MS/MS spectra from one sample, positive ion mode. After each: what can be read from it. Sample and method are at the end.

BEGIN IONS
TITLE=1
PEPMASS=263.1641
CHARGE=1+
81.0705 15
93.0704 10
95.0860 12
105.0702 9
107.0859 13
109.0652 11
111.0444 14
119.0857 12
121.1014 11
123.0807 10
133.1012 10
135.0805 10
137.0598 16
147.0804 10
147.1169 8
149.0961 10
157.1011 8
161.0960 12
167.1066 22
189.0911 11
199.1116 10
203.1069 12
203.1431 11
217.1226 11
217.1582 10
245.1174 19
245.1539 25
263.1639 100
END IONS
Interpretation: Composition C16H23O3+; not identified further. RT = 8.2 min.
Assigned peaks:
  81.0705: C6H9+
  93.0704: C7H9+
  95.0860: C7H11+
  105.0702: C8H9+
  107.0859: C8H11+
  109.0652: C7H9O+
  111.0444: C6H7O2+
  119.0857: C9H11+
  137.0598: C8H9O2+
  147.0804: C10H11O+
  147.1169: C11H15+
  157.1011: C12H13+
  161.0960: C11H13O+
  167.1066: C10H15O2+
  189.0911: C12H13O2+
  199.1116: C14H15O+
  203.1069: C13H15O2+
  203.1431: C14H19O+
  217.1226: C14H17O2+
  217.1582: C15H21O+
  245.1539: C16H21O2+
  263.1639: C16H23O3+ precursor

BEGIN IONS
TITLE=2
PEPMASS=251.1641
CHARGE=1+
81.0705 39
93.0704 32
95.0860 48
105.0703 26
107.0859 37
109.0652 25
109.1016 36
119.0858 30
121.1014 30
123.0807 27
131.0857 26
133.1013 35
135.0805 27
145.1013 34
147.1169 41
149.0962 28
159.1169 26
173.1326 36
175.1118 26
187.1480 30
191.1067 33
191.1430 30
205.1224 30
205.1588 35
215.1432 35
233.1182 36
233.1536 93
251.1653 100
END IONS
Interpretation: Composition C15H23O3+; not identified further. RT = 8.1 min.
Assigned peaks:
  81.0705: C6H9+
  93.0704: C7H9+
  95.0860: C7H11+
  105.0703: C8H9+
  107.0859: C8H11+
  109.0652: C7H9O+
  109.1016: C8H13+
  119.0858: C9H11+
  131.0857: C10H11+
  145.1013: C11H13+
  147.1169: C11H15+
  159.1169: C12H15+
  173.1326: C13H17+
  175.1118: C12H15O+
  187.1480: C14H19+
  191.1067: C12H15O2+
  191.1430: C13H19O+
  205.1224: C13H17O2+
  205.1588: C14H21O+
  215.1432: C15H19O+
  233.1536: C15H21O2+
  251.1653: C15H23O3+ precursor

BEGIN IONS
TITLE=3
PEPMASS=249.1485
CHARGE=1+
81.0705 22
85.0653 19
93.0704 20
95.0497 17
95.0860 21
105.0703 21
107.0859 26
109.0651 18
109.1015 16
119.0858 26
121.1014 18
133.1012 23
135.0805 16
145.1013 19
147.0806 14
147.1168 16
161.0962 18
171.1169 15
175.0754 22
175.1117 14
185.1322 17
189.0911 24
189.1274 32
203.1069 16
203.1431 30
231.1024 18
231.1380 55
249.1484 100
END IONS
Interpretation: Composition C15H21O3+; not identified further. Class: Prenol lipids. RT = 8.2 min.
Assigned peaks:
  81.0705: C6H9+
  85.0653: C5H9O+
  93.0704: C7H9+
  95.0497: C6H7O+
  95.0860: C7H11+
  105.0703: C8H9+
  107.0859: C8H11+
  109.0651: C7H9O+
  109.1015: C8H13+
  119.0858: C9H11+
  145.1013: C11H13+
  147.0806: C10H11O+
  147.1168: C11H15+
  161.0962: C11H13O+
  171.1169: C13H15+
  175.0754: C11H11O2+
  175.1117: C12H15O+
  185.1322: C14H17+
  189.0911: C12H13O2+
  189.1274: C13H17O+
  203.1069: C13H15O2+
  203.1431: C14H19O+
  231.1380: C15H19O2+
  249.1484: C15H21O3+ precursor

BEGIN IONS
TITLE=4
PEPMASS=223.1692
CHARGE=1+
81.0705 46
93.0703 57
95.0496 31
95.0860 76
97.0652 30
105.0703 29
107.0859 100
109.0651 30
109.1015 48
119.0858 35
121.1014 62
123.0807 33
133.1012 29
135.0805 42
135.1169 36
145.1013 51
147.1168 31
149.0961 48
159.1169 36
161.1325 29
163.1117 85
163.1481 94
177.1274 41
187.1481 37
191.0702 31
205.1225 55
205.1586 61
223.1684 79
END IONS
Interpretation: Composition C14H23O2+; not identified further. RT = 8.1 min.
Assigned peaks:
  81.0705: C6H9+
  93.0703: C7H9+
  95.0496: C6H7O+
  95.0860: C7H11+
  97.0652: C6H9O+
  105.0703: C8H9+
  107.0859: C8H11+
  109.0651: C7H9O+
  109.1015: C8H13+
  119.0858: C9H11+
  135.1169: C10H15+
  145.1013: C11H13+
  147.1168: C11H15+
  159.1169: C12H15+
  161.1325: C12H17+
  163.1117: C11H15O+
  163.1481: C12H19+
  177.1274: C12H17O+
  187.1481: C14H19+
  205.1586: C14H21O+
  223.1684: C14H23O2+ precursor

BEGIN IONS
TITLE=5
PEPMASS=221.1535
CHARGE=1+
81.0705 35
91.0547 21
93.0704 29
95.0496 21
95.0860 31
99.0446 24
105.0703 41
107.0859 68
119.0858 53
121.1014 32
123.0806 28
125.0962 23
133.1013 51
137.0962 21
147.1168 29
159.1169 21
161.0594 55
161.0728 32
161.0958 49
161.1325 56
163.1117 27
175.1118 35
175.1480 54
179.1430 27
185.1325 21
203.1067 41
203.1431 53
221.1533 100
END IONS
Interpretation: Composition C14H21O2+; not identified further. RT = 8.2 min.
Assigned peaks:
  81.0705: C6H9+
  91.0547: C7H7+
  93.0704: C7H9+
  95.0496: C6H7O+
  95.0860: C7H11+
  99.0446: C5H7O2+
  105.0703: C8H9+
  107.0859: C8H11+
  119.0858: C9H11+
  125.0962: C8H13O+
  137.0962: C9H13O+
  147.1168: C11H15+
  159.1169: C12H15+
  161.0958: C11H13O+
  161.1325: C12H17+
  163.1117: C11H15O+
  175.1118: C12H15O+
  175.1480: C13H19+
  179.1430: C12H19O+
  185.1325: C14H17+
  203.1431: C14H19O+
  221.1533: C14H21O2+ precursor

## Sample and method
Study organism: Lingulodinium
Instrument: Q Exactive
Material: sea spray aerosol (PPL extracted)
Method: positive mode
Setting: coastal pier, red tide bloom
Dataset: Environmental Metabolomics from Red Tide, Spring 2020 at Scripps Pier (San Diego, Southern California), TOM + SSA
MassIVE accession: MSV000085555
